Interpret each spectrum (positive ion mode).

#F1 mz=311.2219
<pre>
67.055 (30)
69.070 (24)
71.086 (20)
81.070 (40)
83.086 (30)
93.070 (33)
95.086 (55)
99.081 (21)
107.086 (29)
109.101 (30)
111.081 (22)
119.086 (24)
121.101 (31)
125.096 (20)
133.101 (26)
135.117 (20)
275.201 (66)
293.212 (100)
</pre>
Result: The ion is C18H31O4+. (p = 1.00). tR 5.1 min.
Peak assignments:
293.212 C18H29O3+
275.201 C18H27O2+
135.117 C10H15+
125.096 C8H13O+
119.086 C9H11+
111.081 C7H11O+
109.101 C8H13+
107.086 C8H11+
99.081 C6H11O+
95.086 C7H11+
93.070 C7H9+
83.086 C6H11+
81.070 C6H9+
71.086 C5H11+
69.070 C5H9+
67.055 C5H7+

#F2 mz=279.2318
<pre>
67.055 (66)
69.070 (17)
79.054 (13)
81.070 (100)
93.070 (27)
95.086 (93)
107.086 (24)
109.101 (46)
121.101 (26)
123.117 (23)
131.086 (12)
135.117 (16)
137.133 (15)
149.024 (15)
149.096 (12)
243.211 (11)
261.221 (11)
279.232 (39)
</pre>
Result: The ion is C18H31O2+. Class: Fatty Acyls. (p = 1.00). tR 5.1 min.
Peak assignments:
279.232 precursor
261.221 C18H29O+
243.211 C18H27+
149.096 C10H13O+
137.133 C10H17+
135.117 C10H15+
131.086 C10H11+
123.117 C9H15+
109.101 C8H13+
107.086 C8H11+
95.086 C7H11+
93.070 C7H9+
81.070 C6H9+
79.054 C6H7+
69.070 C5H9+
67.055 C5H7+

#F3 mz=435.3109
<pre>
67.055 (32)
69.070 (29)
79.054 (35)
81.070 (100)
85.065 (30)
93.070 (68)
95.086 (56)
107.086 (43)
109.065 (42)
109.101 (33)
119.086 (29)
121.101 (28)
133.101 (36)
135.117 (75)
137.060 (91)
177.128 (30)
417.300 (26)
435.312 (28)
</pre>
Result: Tentative composition C26H43O5+. (p = 0.78). tR 5.1 min.
Peak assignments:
435.312 precursor
417.300 C26H41O4+
177.128 C12H17O+
137.060 C8H9O2+
135.117 C10H15+
119.086 C9H11+
109.101 C8H13+
109.065 C7H9O+
107.086 C8H11+
95.086 C7H11+
93.070 C7H9+
85.065 C5H9O+
81.070 C6H9+
79.054 C6H7+
69.070 C5H9+
67.055 C5H7+

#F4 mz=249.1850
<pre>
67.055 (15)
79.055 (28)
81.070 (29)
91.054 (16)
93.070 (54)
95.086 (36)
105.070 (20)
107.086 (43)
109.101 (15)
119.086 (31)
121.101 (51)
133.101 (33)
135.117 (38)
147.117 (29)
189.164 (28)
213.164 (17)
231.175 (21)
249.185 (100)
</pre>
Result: The ion is C16H25O2+. (p = 1.00). tR 5.2 min.
Peak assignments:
249.185 precursor
231.175 C16H23O+
213.164 C16H21+
189.164 C14H21+
147.117 C11H15+
135.117 C10H15+
119.086 C9H11+
109.101 C8H13+
107.086 C8H11+
105.070 C8H9+
95.086 C7H11+
93.070 C7H9+
91.054 C7H7+
81.070 C6H9+
79.055 C6H7+
67.055 C5H7+

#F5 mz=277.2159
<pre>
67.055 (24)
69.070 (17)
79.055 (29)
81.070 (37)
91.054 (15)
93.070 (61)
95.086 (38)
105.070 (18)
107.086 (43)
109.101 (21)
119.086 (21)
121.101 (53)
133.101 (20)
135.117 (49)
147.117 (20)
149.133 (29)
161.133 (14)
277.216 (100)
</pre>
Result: The ion is C18H29O2+. (p = 1.00). tR 5.2 min.
Peak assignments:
277.216 precursor
161.133 C12H17+
149.133 C11H17+
147.117 C11H15+
135.117 C10H15+
119.086 C9H11+
109.101 C8H13+
107.086 C8H11+
105.070 C8H9+
95.086 C7H11+
93.070 C7H9+
91.054 C7H7+
81.070 C6H9+
79.055 C6H7+
69.070 C5H9+
67.055 C5H7+

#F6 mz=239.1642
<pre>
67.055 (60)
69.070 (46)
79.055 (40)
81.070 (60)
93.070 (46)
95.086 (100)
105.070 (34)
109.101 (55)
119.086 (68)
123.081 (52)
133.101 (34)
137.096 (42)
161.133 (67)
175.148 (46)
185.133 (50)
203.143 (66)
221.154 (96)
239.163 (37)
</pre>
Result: The ion is C14H23O3+. (p = 1.00). tR 5.2 min.
Peak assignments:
239.163 precursor
221.154 C14H21O2+
203.143 C14H19O+
185.133 C14H17+
175.148 C13H19+
161.133 C12H17+
137.096 C9H13O+
123.081 C8H11O+
119.086 C9H11+
109.101 C8H13+
105.070 C8H9+
95.086 C7H11+
93.070 C7H9+
81.070 C6H9+
79.055 C6H7+
69.070 C5H9+
67.055 C5H7+

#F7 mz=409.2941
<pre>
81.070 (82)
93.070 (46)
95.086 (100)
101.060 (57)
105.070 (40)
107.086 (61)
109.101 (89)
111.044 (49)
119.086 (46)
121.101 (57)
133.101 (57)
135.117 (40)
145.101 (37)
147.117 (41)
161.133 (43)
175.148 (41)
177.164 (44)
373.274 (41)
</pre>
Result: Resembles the [M+H]+ spectrum of FA 20:4;O (m/z 321.2424); the precursor differs by +C4H8O2. (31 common, 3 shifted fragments) Likely C24H40O5, observed as [M+H]+. The link is tentative. tR 5.2 min.
Peak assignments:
373.274 C24H37O3+
177.164 C13H21+
175.148 C13H19+
161.133 C12H17+
147.117 C11H15+
145.101 C11H13+
135.117 C10H15+
119.086 C9H11+
111.044 C6H7O2+
109.101 C8H13+
107.086 C8H11+
105.070 C8H9+
101.060 C5H9O2+
95.086 C7H11+
93.070 C7H9+
81.070 C6H9+

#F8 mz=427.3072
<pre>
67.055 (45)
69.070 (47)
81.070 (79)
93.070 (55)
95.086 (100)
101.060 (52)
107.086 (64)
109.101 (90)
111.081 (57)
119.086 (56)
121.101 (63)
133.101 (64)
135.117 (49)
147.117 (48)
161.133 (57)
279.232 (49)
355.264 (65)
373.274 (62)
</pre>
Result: Formula C24H42O6 ([M+H]+), rings plus double bonds: 4. No structure assigned. tR 5.3 min.
Peak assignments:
373.274 C24H37O3+
355.264 C24H35O2+
279.232 C18H31O2+
161.133 C12H17+
147.117 C11H15+
135.117 C10H15+
119.086 C9H11+
111.081 C7H11O+
109.101 C8H13+
107.086 C8H11+
101.060 C5H9O2+
95.086 C7H11+
93.070 C7H9+
81.070 C6H9+
69.070 C5H9+
67.055 C5H7+

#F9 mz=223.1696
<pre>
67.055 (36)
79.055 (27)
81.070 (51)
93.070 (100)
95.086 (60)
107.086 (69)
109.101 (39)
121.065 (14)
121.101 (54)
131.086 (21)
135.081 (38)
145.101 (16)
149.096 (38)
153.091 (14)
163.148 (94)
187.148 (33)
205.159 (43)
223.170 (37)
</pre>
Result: The ion is C14H23O2+. (p = 1.00). tR 5.3 min.
Peak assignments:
223.170 precursor
205.159 C14H21O+
187.148 C14H19+
163.148 C12H19+
153.091 C9H13O2+
149.096 C10H13O+
145.101 C11H13+
135.081 C9H11O+
121.065 C8H9O+
109.101 C8H13+
107.086 C8H11+
95.086 C7H11+
93.070 C7H9+
81.070 C6H9+
79.055 C6H7+
67.055 C5H7+

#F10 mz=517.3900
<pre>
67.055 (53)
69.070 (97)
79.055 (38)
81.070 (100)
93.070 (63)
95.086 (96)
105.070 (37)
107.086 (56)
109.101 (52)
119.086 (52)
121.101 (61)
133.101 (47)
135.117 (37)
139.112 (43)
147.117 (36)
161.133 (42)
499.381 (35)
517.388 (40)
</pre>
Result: The ion is C32H53O5+. (p = 0.99). tR 5.3 min.
Ranked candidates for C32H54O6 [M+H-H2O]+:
C=CC=CC(C)C1OC(=O)CCC=CC(C)C(O)CC(O)C=CC(C)C(O)C(C)CC(C)CCC(O)C1C 10%
none of these 90%
Peak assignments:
517.388 precursor
499.381 C32H51O4+
161.133 C12H17+
147.117 C11H15+
139.112 C9H15O+
135.117 C10H15+
119.086 C9H11+
109.101 C8H13+
107.086 C8H11+
105.070 C8H9+
95.086 C7H11+
93.070 C7H9+
81.070 C6H9+
79.055 C6H7+
69.070 C5H9+
67.055 C5H7+

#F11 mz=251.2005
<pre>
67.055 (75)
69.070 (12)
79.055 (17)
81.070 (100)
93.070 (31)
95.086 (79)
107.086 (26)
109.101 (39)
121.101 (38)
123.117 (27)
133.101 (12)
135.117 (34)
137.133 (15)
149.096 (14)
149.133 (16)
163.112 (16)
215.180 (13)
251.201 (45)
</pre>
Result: The ion is C16H27O2+. Class: Fatty Acyls. (p = 1.00). tR 5.3 min.
Peak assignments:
251.201 precursor
215.180 C16H23+
163.112 C11H15O+
149.133 C11H17+
149.096 C10H13O+
137.133 C10H17+
135.117 C10H15+
123.117 C9H15+
109.101 C8H13+
107.086 C8H11+
95.086 C7H11+
93.070 C7H9+
81.070 C6H9+
79.055 C6H7+
69.070 C5H9+
67.055 C5H7+

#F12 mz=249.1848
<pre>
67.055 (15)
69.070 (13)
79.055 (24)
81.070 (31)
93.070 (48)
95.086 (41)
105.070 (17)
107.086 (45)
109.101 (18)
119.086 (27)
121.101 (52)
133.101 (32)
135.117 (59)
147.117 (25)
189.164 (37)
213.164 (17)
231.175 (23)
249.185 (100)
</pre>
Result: The ion is C16H25O2+. (p = 1.00). tR 5.4 min.
Peak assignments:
249.185 precursor
231.175 C16H23O+
213.164 C16H21+
189.164 C14H21+
147.117 C11H15+
135.117 C10H15+
119.086 C9H11+
109.101 C8H13+
107.086 C8H11+
105.070 C8H9+
95.086 C7H11+
93.070 C7H9+
81.070 C6H9+
79.055 C6H7+
69.070 C5H9+
67.055 C5H7+

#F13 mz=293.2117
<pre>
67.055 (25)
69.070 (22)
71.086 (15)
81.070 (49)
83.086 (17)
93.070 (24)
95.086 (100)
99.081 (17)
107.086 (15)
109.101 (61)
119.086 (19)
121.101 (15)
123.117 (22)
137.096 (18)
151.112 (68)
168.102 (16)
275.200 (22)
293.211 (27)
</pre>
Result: The ion is C18H29O3+. (p = 1.00). tR 5.4 min.
Peak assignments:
293.211 precursor
275.200 C18H27O2+
151.112 C10H15O+
137.096 C9H13O+
123.117 C9H15+
119.086 C9H11+
109.101 C8H13+
107.086 C8H11+
99.081 C6H11O+
95.086 C7H11+
93.070 C7H9+
83.086 C6H11+
81.070 C6H9+
71.086 C5H11+
69.070 C5H9+
67.055 C5H7+

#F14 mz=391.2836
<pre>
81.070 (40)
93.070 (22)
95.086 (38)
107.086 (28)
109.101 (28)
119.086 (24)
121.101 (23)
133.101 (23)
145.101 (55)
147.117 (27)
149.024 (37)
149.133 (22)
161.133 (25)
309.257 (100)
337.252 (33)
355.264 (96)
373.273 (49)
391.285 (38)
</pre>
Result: The ion is C24H39O4+. (p = 1.00). tR 5.4 min.
Peak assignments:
391.285 precursor
373.273 C24H37O3+
355.264 C24H35O2+
337.252 C24H33O+
309.257 C23H33+
161.133 C12H17+
149.133 C11H17+
149.024 C8H5O3+
147.117 C11H15+
145.101 C11H13+
119.086 C9H11+
109.101 C8H13+
107.086 C8H11+
95.086 C7H11+
93.070 C7H9+
81.070 C6H9+

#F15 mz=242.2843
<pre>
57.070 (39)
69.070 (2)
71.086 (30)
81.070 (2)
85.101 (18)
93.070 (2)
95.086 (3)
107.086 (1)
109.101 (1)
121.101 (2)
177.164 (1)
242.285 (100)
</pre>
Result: The ion is C16H36N+. Class: Organonitrogen compounds. (p = 1.00). tR 5.4 min.
Peak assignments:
242.285 precursor
85.101 C6H13+
71.086 C5H11+
69.070 C5H9+
57.070 C4H9+

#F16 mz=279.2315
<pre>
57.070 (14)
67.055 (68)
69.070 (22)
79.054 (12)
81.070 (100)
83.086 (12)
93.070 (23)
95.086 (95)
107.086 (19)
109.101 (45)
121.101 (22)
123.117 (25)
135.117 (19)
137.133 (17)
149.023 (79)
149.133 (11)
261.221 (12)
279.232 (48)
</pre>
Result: The ion is C18H31O2+. Class: Fatty Acyls. Possibly formed in the source. (p = 1.00). tR 5.4 min.
Peak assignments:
279.232 precursor
261.221 C18H29O+
149.133 C11H17+
137.133 C10H17+
135.117 C10H15+
123.117 C9H15+
109.101 C8H13+
107.086 C8H11+
95.086 C7H11+
93.070 C7H9+
83.086 C6H11+
81.070 C6H9+
79.054 C6H7+
69.070 C5H9+
67.055 C5H7+
57.070 C4H9+

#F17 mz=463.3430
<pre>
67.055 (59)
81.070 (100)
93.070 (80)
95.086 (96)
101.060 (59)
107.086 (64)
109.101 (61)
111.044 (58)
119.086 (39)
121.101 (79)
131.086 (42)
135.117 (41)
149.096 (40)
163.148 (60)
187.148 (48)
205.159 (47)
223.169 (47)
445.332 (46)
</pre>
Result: The ion is C28H47O5+. (p = 0.95). tR 5.4 min.
Peak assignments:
445.332 C28H45O4+
223.169 C14H23O2+
205.159 C14H21O+
187.148 C14H19+
163.148 C12H19+
149.096 C10H13O+
135.117 C10H15+
131.086 C10H11+
119.086 C9H11+
111.044 C6H7O2+
109.101 C8H13+
107.086 C8H11+
101.060 C5H9O2+
95.086 C7H11+
93.070 C7H9+
81.070 C6H9+
67.055 C5H7+

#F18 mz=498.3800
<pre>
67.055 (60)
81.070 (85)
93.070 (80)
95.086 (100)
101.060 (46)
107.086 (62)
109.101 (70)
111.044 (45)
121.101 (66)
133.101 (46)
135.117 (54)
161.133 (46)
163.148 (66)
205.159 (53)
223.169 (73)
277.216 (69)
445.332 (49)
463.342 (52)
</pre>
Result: The ion is C28H52NO6+. (p = 0.92). tR 5.4 min.
Peak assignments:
463.342 C28H47O5+
445.332 C28H45O4+
277.216 C18H29O2+
223.169 C14H23O2+
205.159 C14H21O+
163.148 C12H19+
161.133 C12H17+
135.117 C10H15+
111.044 C6H7O2+
109.101 C8H13+
107.086 C8H11+
101.060 C5H9O2+
95.086 C7H11+
93.070 C7H9+
81.070 C6H9+
67.055 C5H7+

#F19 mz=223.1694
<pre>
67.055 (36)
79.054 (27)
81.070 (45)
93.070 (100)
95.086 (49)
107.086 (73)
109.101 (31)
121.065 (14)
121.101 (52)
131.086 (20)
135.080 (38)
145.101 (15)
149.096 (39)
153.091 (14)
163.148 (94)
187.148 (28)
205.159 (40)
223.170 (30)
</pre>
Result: The ion is C14H23O2+. (p = 1.00). tR 5.5 min.
Peak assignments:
223.170 precursor
205.159 C14H21O+
187.148 C14H19+
163.148 C12H19+
153.091 C9H13O2+
149.096 C10H13O+
145.101 C11H13+
135.080 C9H11O+
121.065 C8H9O+
109.101 C8H13+
107.086 C8H11+
95.086 C7H11+
93.070 C7H9+
81.070 C6H9+
79.054 C6H7+
67.055 C5H7+

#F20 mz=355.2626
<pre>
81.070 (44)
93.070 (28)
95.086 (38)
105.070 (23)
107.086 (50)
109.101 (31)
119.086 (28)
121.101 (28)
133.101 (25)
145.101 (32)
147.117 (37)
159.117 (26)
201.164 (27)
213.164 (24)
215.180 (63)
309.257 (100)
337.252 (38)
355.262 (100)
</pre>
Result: The ion is C24H35O2+. Class: Steroids and steroid derivatives. (p = 1.00). tR 5.5 min.
Peak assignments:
355.262 precursor
337.252 C24H33O+
309.257 C23H33+
215.180 C16H23+
213.164 C16H21+
201.164 C15H21+
159.117 C12H15+
147.117 C11H15+
145.101 C11H13+
119.086 C9H11+
109.101 C8H13+
107.086 C8H11+
105.070 C8H9+
95.086 C7H11+
93.070 C7H9+
81.070 C6H9+

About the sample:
Acquired on: Q Exactive
Sample metadata: run type: blank; method: C18 positive ESI, Q Exactive
Study: Amerindians UrbanizationGradient
Tags: feces, urine, skin, urban
